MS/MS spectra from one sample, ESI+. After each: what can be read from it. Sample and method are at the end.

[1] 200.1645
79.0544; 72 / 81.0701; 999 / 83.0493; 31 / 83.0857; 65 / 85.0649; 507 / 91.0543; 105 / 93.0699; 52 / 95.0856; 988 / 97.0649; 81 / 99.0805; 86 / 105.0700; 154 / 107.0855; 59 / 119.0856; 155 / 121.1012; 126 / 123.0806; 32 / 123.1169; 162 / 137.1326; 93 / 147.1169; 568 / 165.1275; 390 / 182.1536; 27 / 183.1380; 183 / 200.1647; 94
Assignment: Composition C11H22NO2+; not identified further. (p = 0.96). RT = 6.5 min.
Peaks:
  79.0544 C6H7+
  81.0701 C6H9+
  83.0857 C6H11+
  85.0649 C5H9O+
  91.0543 C7H7+
  93.0699 C7H9+
  95.0856 C7H11+
  97.0649 C6H9O+
  99.0805 C6H11O+
  105.0700 C8H9+ loss of C3H13NO2
  107.0855 C8H11+ loss of C3H11NO2
  119.0856 C9H11+ loss of C2H11NO2
  121.1012 C9H13+ loss of C2H9NO2
  123.1169 C9H15+ loss of C2H7NO2
  137.1326 C10H17+ loss of CH5NO2
  147.1169 C11H15+ loss of 2 H2O + NH3
  165.1275 C11H17O+ loss of H2O + NH3
  183.1380 C11H19O2+ loss of NH3
  200.1647 C11H22NO2+ precursor

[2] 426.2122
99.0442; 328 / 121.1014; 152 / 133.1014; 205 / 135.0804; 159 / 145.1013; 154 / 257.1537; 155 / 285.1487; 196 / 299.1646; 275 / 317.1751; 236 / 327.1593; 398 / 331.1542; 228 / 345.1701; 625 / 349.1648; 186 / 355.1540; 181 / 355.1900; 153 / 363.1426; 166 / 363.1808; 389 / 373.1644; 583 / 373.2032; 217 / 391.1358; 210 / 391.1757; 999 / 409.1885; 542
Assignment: Ion C21H32NO8+, likely [M+NH4]+ of C21H28O8; structure open. (p = 0.97). RT = 6.5 min.
Peaks:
  99.0442 C5H7O2+
  121.1014 C9H13+
  133.1014 C10H13+
  135.0804 C9H11O+
  145.1013 C11H13+
  257.1537 C17H21O2+
  285.1487 C18H21O3+
  299.1646 C19H23O3+
  317.1751 C19H25O4+
  327.1593 C20H23O4+ loss of CH9NO4
  331.1542 C19H23O5+ loss of C2H9NO3
  345.1701 C20H25O5+ loss of CH7NO3
  349.1648 C19H25O6+ loss of C2H7NO2
  355.1540 C21H23O5+ loss of H9NO3
  363.1808 C20H27O6+ loss of CH5NO2
  373.1644 C21H25O6+ loss of 2 H2O + NH3
  391.1757 C21H27O7+ loss of H2O + NH3

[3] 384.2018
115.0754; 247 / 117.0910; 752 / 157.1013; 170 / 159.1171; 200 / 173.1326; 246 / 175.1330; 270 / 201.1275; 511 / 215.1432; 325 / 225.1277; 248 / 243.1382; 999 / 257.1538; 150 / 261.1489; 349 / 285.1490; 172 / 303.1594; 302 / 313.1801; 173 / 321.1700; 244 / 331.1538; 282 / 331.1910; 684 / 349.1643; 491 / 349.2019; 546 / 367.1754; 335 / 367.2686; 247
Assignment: Ion C19H30NO7+, likely [M+NH4]+ of C19H26O7; structure open. (p = 0.98). RT = 6.6 min.
Peaks:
  115.0754 C6H11O2+
  117.0910 C6H13O2+
  157.1013 C12H13+
  159.1171 C12H15+
  173.1326 C13H17+
  175.1330 C9H19O3+
  201.1275 C14H17O+
  215.1432 C15H19O+
  225.1277 C16H17O+
  243.1382 C16H19O2+
  257.1538 C17H21O2+
  261.1489 C16H21O3+
  285.1490 C18H21O3+ loss of CH9NO4
  303.1594 C18H23O4+ loss of CH7NO3
  321.1700 C18H25O5+ loss of CH5NO2
  331.1538 C19H23O5+ loss of 2 H2O + NH3
  349.1643 C19H25O6+ loss of H2O + NH3
  367.1754 C19H27O7+ loss of NH3

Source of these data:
Source given for the study: environmental samples
Mass spectrometer: Q Exactive
Study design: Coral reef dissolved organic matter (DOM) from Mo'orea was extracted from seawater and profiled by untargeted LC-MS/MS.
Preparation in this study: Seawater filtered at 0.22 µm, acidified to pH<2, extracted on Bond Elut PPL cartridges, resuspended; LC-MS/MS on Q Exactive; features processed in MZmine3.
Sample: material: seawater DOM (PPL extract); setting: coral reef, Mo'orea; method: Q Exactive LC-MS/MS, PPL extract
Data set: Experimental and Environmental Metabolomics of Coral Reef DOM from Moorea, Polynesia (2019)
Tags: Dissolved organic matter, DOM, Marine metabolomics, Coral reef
